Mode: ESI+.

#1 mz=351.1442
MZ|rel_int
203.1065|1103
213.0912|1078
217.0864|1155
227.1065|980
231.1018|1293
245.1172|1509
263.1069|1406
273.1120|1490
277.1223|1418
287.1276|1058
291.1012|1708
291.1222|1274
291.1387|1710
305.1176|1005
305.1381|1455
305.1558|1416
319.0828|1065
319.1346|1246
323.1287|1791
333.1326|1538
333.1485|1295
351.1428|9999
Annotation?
No confident match or formula. Observed at 451 s.

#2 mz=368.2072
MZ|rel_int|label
94.0657|471|C6H8N+
95.0861|1319|C7H11+
102.0554|1637|C4H8NO2+
119.0858|190|
140.0707|195|
154.0865|194|
155.1067|578|C9H15O2+
166.0865|176|
173.0962|245|
177.0912|173|
180.1020|378|C10H14NO2+
187.1118|257|
205.1225|319|
216.1382|550|C14H18NO+
240.1233|239|
244.1333|237|
248.1646|710|C15H22NO2+
276.1596|318|
303.3333|183|
308.1857|8280|C17H26NO4+ (C2H4O2 lost)
336.1802|231|
368.2067|9999|precursor
Annotation?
Ion C19H30NO6+, likely [M+H]+ of C19H29NO6; structure open. Estimated probability 0.90. Observed at 453 s.

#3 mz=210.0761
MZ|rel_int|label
136.0760|241|
150.0553|277|
150.0916|656|
150.0998|204|
154.0500|9999|C7H8NO3+ (C3H4O lost)
164.1073|444|
168.0654|219|
178.0498|208|
178.0864|499|
182.1050|357|
192.1018|482|
195.0809|630|
195.1161|274|
196.0606|6122|C9H10NO4+ (CH2 lost)
210.0763|9691|precursor
Annotation?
Composition C10H12NO4+; not identified further. Estimated probability 1.00. Observed at 455 s.

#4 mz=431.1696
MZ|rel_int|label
237.0918|558|C16H13O2+
239.1069|596|C16H15O2+
251.1064|616|
267.1011|570|
279.1018|627|C18H15O3+
279.1378|645|C19H19O2+
293.1169|548|
297.1121|529|C18H17O4+
297.1488|651|C19H21O3+
311.1285|655|C19H19O4+
325.1077|613|C19H17O5+
325.1439|881|C20H21O4+
353.1383|796|C21H21O5+ (C2H6O3 lost)
367.1543|581|C22H23O5+ (CH2O2 + H2O lost)
371.1134|634|C20H19O7+ (C3H8O lost)
371.1498|856|C21H23O6+ (C2H4O2 lost)
385.1290|823|C21H21O7+ (C2H6O lost)
385.1646|915|C22H25O6+ (CH2O2 lost)
399.1478|852|
413.1237|887|
413.1622|939|C23H25O7+ (H2O lost)
431.1724|9999|precursor
What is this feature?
Composition C23H27O8+; not identified further. Estimated probability 0.92. Observed at 456 s.

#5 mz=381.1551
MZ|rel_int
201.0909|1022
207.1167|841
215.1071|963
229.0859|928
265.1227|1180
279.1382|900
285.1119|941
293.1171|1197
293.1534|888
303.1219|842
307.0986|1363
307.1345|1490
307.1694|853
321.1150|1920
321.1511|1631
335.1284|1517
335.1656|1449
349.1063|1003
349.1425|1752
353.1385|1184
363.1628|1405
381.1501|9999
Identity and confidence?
Not annotated. Observed at 458 s.

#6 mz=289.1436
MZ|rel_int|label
157.1013|770|C12H13+
173.0962|1123|C12H13O+
183.0805|738|C13H11O+
183.1170|793|C14H15+
185.0962|806|C13H13O+
187.0755|1003|C12H11O2+
187.1118|1004|C13H15O+
201.0912|1974|C13H13O2+ (C4H8O2 lost)
201.1273|1034|C14H17O+ (C3H4O3 lost)
211.1118|820|C15H15O+ (C2H6O3 lost)
215.0706|879|C13H11O3+ (C4H10O lost)
215.1068|1811|C14H15O2+ (C3H6O2 lost)
229.0861|2773|C14H13O3+ (C3H8O lost)
229.1224|2722|C15H17O2+ (C2H4O2 lost)
243.1017|1787|C15H15O3+ (C2H6O lost)
243.1380|1741|C16H19O2+ (CH2O2 lost)
257.0802|925|
257.1155|742|
261.1120|960|C15H17O4+ (C2H4 lost)
271.0953|1042|
271.1325|1404|
289.1436|9999|precursor
What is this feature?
Composition C17H21O4+; not identified further. Estimated probability 1.00. Observed at 460 s.

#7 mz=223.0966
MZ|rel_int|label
121.0650|207|
135.0805|355|
149.0599|9999|C9H9O2+ (C3H6O2 lost)
149.0957|288|
163.0754|1345|C10H11O2+ (C2H4O2 lost)
163.1117|330|
165.0700|213|
167.0857|351|
177.0912|302|
180.0935|316|
181.0864|296|
181.1012|364|
191.0705|564|C11H11O3+ (CH4O lost)
195.0806|573|
195.1169|883|
205.0864|253|
208.0886|375|
208.1249|376|
223.0967|5668|precursor
What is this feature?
Composition C12H15O4+; not identified further. Estimated probability 1.00. Observed at 467 s.

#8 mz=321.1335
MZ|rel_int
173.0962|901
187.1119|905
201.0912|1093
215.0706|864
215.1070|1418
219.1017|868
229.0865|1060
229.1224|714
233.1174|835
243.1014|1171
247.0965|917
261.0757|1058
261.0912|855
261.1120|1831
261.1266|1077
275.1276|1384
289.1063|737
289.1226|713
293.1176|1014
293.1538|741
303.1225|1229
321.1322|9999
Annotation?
No annotation. Observed at 469 s.

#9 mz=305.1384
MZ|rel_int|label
171.1169|615|C13H15+
185.0961|859|C13H13O+
189.0910|678|C12H13O2+
199.0754|679|C13H11O2+
199.1118|946|C14H15O+
203.1067|807|C13H15O2+
213.0908|786|C14H13O2+ (C3H8O3 lost)
217.0862|999|C13H13O3+ (C4H8O2 lost)
217.1224|792|C14H17O2+ (C3H4O3 lost)
221.1172|1064|C13H17O3+ (C4H4O2 lost)
227.1066|911|C15H15O2+ (C2H6O3 lost)
231.1019|1099|C14H15O3+ (C3H6O2 lost)
231.1378|718|C15H19O2+ (C2H2O3 lost)
241.1222|662|C16H17O2+ (CH2O2 + H2O lost)
245.0811|1462|C14H13O4+ (C3H8O lost)
245.1173|2016|C15H17O3+ (C2H4O2 lost)
259.0974|761|C15H15O4+ (C2H6O lost)
259.1332|1448|C16H19O3+ (CH2O2 lost)
273.0747|642|
273.1097|699|
287.1266|1009|
305.1382|9999|precursor
Identity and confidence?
Composition C17H21O5+; not identified further. Estimated probability 1.00. Observed at 473 s.

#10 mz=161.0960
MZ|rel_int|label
79.0548|57|C6H7+ (C5H6O lost)
91.0548|209|C7H7+ (C4H6O lost)
93.0705|54|C7H9+ (C4H4O lost)
105.0703|1019|C8H9+ (C3H4O lost)
115.0546|102|C9H7+ (C2H6O lost)
117.0702|123|C9H9+ (C2H4O lost)
119.0495|59|C8H7O+ (C3H6 lost)
119.0858|651|C9H11+ (C2H2O lost)
128.0623|112|
129.0337|57|
131.0857|126|C10H11+ (CH2O lost)
133.0650|600|C9H9O+ (C2H4 lost)
133.1013|1214|C10H13+ (CO lost)
137.9870|120|
143.0856|444|C11H11+ (H2O lost)
146.0728|187|C10H10O+•
161.0963|9999|precursor
Annotation?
Composition C11H13O+; not identified further. Estimated probability 1.00. Observed at 474 s.

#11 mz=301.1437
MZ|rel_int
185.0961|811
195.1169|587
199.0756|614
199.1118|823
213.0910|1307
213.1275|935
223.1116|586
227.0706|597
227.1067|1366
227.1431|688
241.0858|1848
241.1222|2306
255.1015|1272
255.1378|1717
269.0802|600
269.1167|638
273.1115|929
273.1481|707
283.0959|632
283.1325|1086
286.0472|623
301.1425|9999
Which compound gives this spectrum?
Unknown. Observed at 475 s.

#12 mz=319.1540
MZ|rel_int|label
173.0961|745|C12H13O+
185.0960|995|C13H13O+
199.0754|760|C13H11O2+
199.1118|874|C14H15O+
213.0910|1084|C14H13O2+
213.1275|721|C15H17O+
215.1068|660|C14H15O2+
217.0861|789|C13H13O3+
227.1067|880|C15H15O2+ (C3H8O3 lost)
231.1019|1218|C14H15O3+ (C4H8O2 lost)
241.0859|875|C15H13O3+ (C3H10O2 lost)
241.1223|840|C16H17O2+ (C2H6O3 lost)
245.1172|1057|C15H17O3+ (C3H6O2 lost)
255.1380|735|C17H19O2+ (CH2O2 + H2O lost)
259.0963|1739|C15H15O4+ (C3H8O lost)
259.1328|1426|C16H19O3+ (C2H4O2 lost)
273.1119|1341|C16H17O4+ (C2H6O lost)
273.1484|1394|C17H21O3+ (CH2O2 lost)
287.0885|748|
301.1048|779|
301.1423|1205|
319.1537|9999|precursor
Which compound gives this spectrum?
Composition C18H23O5+; not identified further. Estimated probability 0.99. Observed at 476 s.

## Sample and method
Listed for the study as a whole: Synechococcus, environmental samples
Acquired on: Orbitrap QExactive HF
Preparation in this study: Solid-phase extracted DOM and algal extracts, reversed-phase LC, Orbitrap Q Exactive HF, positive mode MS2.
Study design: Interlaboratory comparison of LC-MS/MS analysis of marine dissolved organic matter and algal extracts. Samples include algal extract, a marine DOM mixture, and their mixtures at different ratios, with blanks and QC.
Material: marine DOM
Dataset: DOM Interlab-LCMS 2021 - lab15
